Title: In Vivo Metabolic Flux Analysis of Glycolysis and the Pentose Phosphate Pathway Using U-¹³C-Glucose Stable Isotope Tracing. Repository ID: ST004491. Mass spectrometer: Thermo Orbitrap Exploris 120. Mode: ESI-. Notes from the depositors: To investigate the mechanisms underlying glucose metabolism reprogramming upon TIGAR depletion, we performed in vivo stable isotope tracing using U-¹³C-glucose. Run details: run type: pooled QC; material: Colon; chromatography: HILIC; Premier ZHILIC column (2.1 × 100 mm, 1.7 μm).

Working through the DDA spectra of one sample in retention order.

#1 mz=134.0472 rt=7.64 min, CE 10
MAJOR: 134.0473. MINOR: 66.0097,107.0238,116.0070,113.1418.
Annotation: Ion formula C5H4N5-; adduct and structure open. Confidence 1.00.

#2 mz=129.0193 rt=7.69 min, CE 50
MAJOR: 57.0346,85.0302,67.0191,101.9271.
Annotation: Ion formula C5H5O4-; adduct and structure open. Confidence 0.99.
Peak formulas, by exact mass: m/z 57.0346 C3H5O-; m/z 67.0191 C4H3O-; m/z 85.0302 C4H5O2-

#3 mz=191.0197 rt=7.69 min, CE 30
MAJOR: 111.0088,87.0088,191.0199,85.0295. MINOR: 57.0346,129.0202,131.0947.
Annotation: [M-H]-, C6H8O7, O=C(O)CC(O)(CC(=O)O)C(=O)O, Citric acid [level 2].
Peak formulas, by exact mass: m/z 57.0346 C3H5O-; m/z 85.0295 C4H5O2-; m/z 87.0088 C3H3O3-; m/z 111.0088 C5H3O3-; m/z 129.0202 C5H5O4-; m/z 191.0199 C6H7O7- precursor

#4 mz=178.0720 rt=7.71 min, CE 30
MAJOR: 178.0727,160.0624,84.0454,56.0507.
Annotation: Ion formula C6H12NO5-; adduct and structure open. Confidence 0.99.
Candidates for C6H13NO5 [M-H]-, with the chance of each: Tricine, O=C(O)CNC(CO)(CO)CO 0.29; 2-(2,3-dihydroxypropylamino)-3-hydroxypropanoic acid, O=C(O)C(CO)NCC(O)CO 0.03; other 0.68
Peak formulas, by exact mass: m/z 56.0507 C3H6N-; m/z 84.0454 C4H6NO-; m/z 160.0624 C6H10NO4-; m/z 178.0727 C6H12NO5- precursor

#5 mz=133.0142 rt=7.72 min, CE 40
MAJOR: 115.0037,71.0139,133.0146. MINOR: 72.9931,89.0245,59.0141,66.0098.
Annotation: Ion formula C4H5O5-; adduct and structure open. Confidence 1.00.
Peak formulas, by exact mass: m/z 71.0139 C3H3O2-; m/z 72.9931 C2HO3-; m/z 89.0245 C3H5O3-; m/z 115.0037 C4H3O4-; m/z 133.0146 C4H5O5- precursor

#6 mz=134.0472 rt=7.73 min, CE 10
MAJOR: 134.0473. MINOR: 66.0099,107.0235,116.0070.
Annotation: Ion formula C5H4N5-; adduct and structure open. Confidence 1.00.

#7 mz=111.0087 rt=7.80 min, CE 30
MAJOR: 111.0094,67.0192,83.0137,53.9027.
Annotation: Ion formula C5H3O3-; adduct and structure open. May be an in-source fragment. Confidence 1.00.
Peak formulas, by exact mass: m/z 67.0192 C4H3O-; m/z 83.0137 C4H3O2-; m/z 111.0094 C5H3O3- precursor

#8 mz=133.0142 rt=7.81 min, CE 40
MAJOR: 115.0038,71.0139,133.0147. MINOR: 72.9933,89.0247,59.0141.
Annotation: Ion formula C4H5O5-; adduct and structure open. Likely class: Hydroxy acids and derivatives. Confidence 1.00.
Peak formulas, by exact mass: m/z 71.0139 C3H3O2-; m/z 72.9933 C2HO3-; m/z 89.0247 C3H5O3-; m/z 115.0038 C4H3O4-; m/z 133.0147 C4H5O5- precursor

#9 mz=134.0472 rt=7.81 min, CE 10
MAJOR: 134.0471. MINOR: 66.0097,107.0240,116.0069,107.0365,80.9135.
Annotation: Ion formula C5H4N5-; adduct and structure open. Confidence 1.00.
Peak formulas, by exact mass: m/z 107.0365 C4H3N4-; m/z 134.0471 C5H4N5- precursor

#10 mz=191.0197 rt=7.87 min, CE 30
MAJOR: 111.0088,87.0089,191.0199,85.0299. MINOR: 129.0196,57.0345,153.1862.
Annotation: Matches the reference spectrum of Citric acid. Formula C6H8O7, ion [M-H]-, structure O=C(O)CC(O)(CC(=O)O)C(=O)O. Regioisomers cannot be ruled out by MS2.
Peak formulas, by exact mass: m/z 57.0345 C3H5O-; m/z 85.0299 C4H5O2-; m/z 87.0089 C3H3O3-; m/z 111.0088 C5H3O3-; m/z 129.0196 C5H5O4-; m/z 191.0199 C6H7O7- precursor

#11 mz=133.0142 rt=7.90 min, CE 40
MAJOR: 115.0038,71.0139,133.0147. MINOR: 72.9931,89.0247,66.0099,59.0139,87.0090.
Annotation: [M-H]- of Malic acid (C4H6O5); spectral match. O=C(O)CC(O)C(=O)O. (Organic acids and derivatives / Hydroxy acids and derivatives).
Peak formulas, by exact mass: m/z 71.0139 C3H3O2-; m/z 72.9931 C2HO3-; m/z 87.0090 C3H3O3-; m/z 89.0247 C3H5O3-; m/z 115.0038 C4H3O4-; m/z 133.0147 C4H5O5- precursor

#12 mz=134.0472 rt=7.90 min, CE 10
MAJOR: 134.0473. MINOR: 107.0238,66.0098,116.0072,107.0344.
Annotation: Ion formula C5H4N5-; adduct and structure open. Confidence 1.00.

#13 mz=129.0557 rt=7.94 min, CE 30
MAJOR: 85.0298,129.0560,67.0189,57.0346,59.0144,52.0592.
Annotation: Ion formula C6H9O3-; adduct and structure open. Confidence 0.99.
Peak formulas, by exact mass: m/z 57.0346 C3H5O-; m/z 59.0144 C2H3O2-; m/z 67.0189 C4H3O-; m/z 85.0298 C4H5O2-; m/z 129.0560 C6H9O3- precursor

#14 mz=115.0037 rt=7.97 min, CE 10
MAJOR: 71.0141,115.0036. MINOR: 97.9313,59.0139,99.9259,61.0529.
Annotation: C4H3O4-; most likely C4H4O4 as [M-H]-. No structure assigned. Confidence 0.96.
Candidates for C4H4O4 [M-H]-, with the chance of each: Fumaric acid, O=C(O)C=CC(=O)O 0.33; other 0.67
Peak formulas, by exact mass: m/z 59.0139 C2H3O2-; m/z 71.0141 C3H3O2-; m/z 115.0036 C4H3O4- precursor

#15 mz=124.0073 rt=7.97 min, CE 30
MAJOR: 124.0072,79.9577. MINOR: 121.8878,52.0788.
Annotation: C2H6NO3S-; most likely C2H7NO3S as [M-H]-. No structure assigned. Confidence 0.98.
Candidates for C2H7NO3S [M-H]-, with the chance of each: Taurine, NCCS(=O)(=O)O 0.48; dimethylsulfamic acid, CN(C)S(=O)(=O)O 0.03; other 0.49

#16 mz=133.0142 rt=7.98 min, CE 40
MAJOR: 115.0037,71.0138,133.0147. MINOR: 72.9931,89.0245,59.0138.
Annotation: Ion formula C4H5O5-; adduct and structure open. Likely class: Hydroxy acids and derivatives. Confidence 1.00.
Peak formulas, by exact mass: m/z 71.0138 C3H3O2-; m/z 72.9931 C2HO3-; m/z 89.0245 C3H5O3-; m/z 115.0037 C4H3O4-; m/z 133.0147 C4H5O5- precursor

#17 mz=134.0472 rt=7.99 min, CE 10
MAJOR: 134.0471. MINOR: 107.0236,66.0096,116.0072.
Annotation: Ion formula C5H4N5-; adduct and structure open. Confidence 1.00.

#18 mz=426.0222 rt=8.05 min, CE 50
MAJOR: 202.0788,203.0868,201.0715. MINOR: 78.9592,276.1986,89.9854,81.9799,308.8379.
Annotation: No annotation.

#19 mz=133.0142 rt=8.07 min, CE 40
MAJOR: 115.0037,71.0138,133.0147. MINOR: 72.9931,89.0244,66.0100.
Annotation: Ion formula C4H5O5-; adduct and structure open. Confidence 1.00.
Peak formulas, by exact mass: m/z 71.0138 C3H3O2-; m/z 72.9931 C2HO3-; m/z 89.0244 C3H5O3-; m/z 115.0037 C4H3O4-; m/z 133.0147 C4H5O5- precursor

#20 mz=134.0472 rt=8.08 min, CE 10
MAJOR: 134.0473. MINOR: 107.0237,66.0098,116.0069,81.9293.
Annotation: Ion formula C5H4N5-; adduct and structure open. Confidence 1.00.

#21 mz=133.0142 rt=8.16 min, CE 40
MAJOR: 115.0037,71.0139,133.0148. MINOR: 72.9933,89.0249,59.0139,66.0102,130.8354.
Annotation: Ion formula C4H5O5-; adduct and structure open. Confidence 1.00.
Peak formulas, by exact mass: m/z 71.0139 C3H3O2-; m/z 72.9933 C2HO3-; m/z 89.0249 C3H5O3-; m/z 115.0037 C4H3O4-; m/z 133.0148 C4H5O5- precursor

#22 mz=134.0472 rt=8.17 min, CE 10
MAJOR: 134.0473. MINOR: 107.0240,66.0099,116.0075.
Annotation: Ion formula C5H4N5-; adduct and structure open. Confidence 1.00.
